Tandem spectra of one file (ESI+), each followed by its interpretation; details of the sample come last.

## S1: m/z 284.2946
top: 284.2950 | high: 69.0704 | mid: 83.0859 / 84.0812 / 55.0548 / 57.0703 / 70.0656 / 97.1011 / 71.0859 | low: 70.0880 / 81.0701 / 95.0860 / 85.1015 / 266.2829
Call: Ion C18H38NO+, likely [M+H]+ of C18H37NO; structure open. Elutes at 5.3 min.
Peaks:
- 55.0548 = C4H7+
- 57.0703 = C4H9+
- 69.0704 = C5H9+
- 70.0656 = C4H8N+
- 71.0859 = C5H11+
- 81.0701 = C6H9+
- 83.0859 = C6H11+
- 84.0812 = C5H10N+
- 85.1015 = C6H13+ loss of C12H25NO
- 95.0860 = C7H11+ loss of C11H27NO
- 97.1011 = C7H13+ loss of C11H25NO
- 284.2950 = precursor
Possible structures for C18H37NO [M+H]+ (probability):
- N-octadecylidenehydroxylamine, CCCCCCCCCCCCCCCCCC=NO 0.18
- none of these 0.82

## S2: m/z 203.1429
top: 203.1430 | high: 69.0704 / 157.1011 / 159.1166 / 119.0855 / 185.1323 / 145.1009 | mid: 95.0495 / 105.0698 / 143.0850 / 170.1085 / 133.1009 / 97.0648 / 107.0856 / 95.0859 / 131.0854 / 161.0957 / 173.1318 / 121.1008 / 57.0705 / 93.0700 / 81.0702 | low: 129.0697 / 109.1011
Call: Composition C14H19O+; not identified further. Elutes at 5.1 min.
Peaks:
- 57.0705 = C4H9+ loss of C10H10O
- 69.0704 = C5H9+ loss of C9H10O
- 81.0702 = C6H9+ loss of C8H10O
- 93.0700 = C7H9+ loss of C7H10O
- 95.0495 = C6H7O+ loss of C8H12
- 95.0859 = C7H11+ loss of C7H8O
- 97.0648 = C6H9O+ loss of C8H10
- 105.0698 = C8H9+ loss of C6H10O
- 107.0856 = C8H11+ loss of C6H8O
- 109.1011 = C8H13+ loss of C6H6O
- 119.0855 = C9H11+ loss of C5H8O
- 121.1008 = C9H13+ loss of C5H6O
- 129.0697 = C10H9+ loss of C4H10O
- 131.0854 = C10H11+ loss of C4H8O
- 133.1009 = C10H13+ loss of C4H6O
- 143.0850 = C11H11+ loss of C3H8O
- 145.1009 = C11H13+ loss of C3H6O
- 157.1011 = C12H13+ loss of C2H6O
- 159.1166 = C12H15+ loss of C2H4O
- 161.0957 = C11H13O+ loss of C3H6
- 170.1085 = C13H14+•
- 173.1318 = C13H17+ loss of CH2O
- 185.1323 = C14H17+ loss of H2O
- 203.1430 = precursor

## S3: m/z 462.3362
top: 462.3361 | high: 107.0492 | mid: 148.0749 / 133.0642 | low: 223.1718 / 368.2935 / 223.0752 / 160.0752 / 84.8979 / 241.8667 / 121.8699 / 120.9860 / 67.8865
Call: No confident match or formula. Elutes at 5.3 min.

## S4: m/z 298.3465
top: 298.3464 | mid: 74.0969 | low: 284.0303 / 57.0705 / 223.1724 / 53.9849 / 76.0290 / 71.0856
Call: Composition C20H44N+; not identified further. Likely class: Organonitrogen compounds. Elutes at 5.3 min.
Peaks:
- 57.0705 = C4H9+
- 71.0856 = C5H11+
- 74.0969 = C4H12N+
- 298.3464 = precursor

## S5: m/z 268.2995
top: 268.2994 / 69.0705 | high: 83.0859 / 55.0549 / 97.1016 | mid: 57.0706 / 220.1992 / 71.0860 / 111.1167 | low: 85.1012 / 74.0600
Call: Composition C18H38N+; not identified further. Elutes at 5.2 min.
Peaks:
- 55.0549 = C4H7+
- 57.0706 = C4H9+
- 69.0705 = C5H9+ loss of C13H29N
- 71.0860 = C5H11+ loss of C13H27N
- 83.0859 = C6H11+ loss of C12H27N
- 85.1012 = C6H13+ loss of C12H25N
- 97.1016 = C7H13+ loss of C11H25N
- 111.1167 = C8H15+ loss of C10H23N
- 268.2994 = precursor

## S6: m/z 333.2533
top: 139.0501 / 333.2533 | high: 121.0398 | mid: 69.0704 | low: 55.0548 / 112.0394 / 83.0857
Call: Ion C20H33N2O2+, likely [M+H]+ of C20H32N2O2; structure open. Elutes at 5.2 min.
Peaks:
- 55.0548 = C4H7+
- 69.0704 = C5H9+
- 83.0857 = C6H11+
- 112.0394 = C5H6NO2+
- 121.0398 = C6H5N2O+
- 139.0501 = C6H7N2O2+ loss of C14H26
- 333.2533 = precursor

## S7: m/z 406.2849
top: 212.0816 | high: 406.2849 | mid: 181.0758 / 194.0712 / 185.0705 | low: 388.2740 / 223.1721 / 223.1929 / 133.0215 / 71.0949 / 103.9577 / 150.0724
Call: Tentative composition C26H36N3O+. Elutes at 5.2 min.
Peaks:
- 181.0758 = C12H9N2+
- 185.0705 = C11H9N2O+
- 194.0712 = C12H8N3+
- 212.0816 = C12H10N3O+ loss of C14H26
- 388.2740 = C26H34N3+ loss of H2O
- 406.2849 = precursor

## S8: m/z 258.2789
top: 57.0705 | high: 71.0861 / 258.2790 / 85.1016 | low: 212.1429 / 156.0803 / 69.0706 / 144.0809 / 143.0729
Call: Composition C16H36NO+; not identified further. Elutes at 5.2 min.
Peaks:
- 57.0705 = C4H9+
- 69.0706 = C5H9+ loss of C11H27NO
- 71.0861 = C5H11+ loss of C11H25NO
- 85.1016 = C6H13+ loss of C10H23NO
- 258.2790 = precursor

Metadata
Organism or sample type: Pseudomonas donghuensis
MS platform: Q Exactive HF
Strain: SVBP6
Genotype: wild type
Dataset: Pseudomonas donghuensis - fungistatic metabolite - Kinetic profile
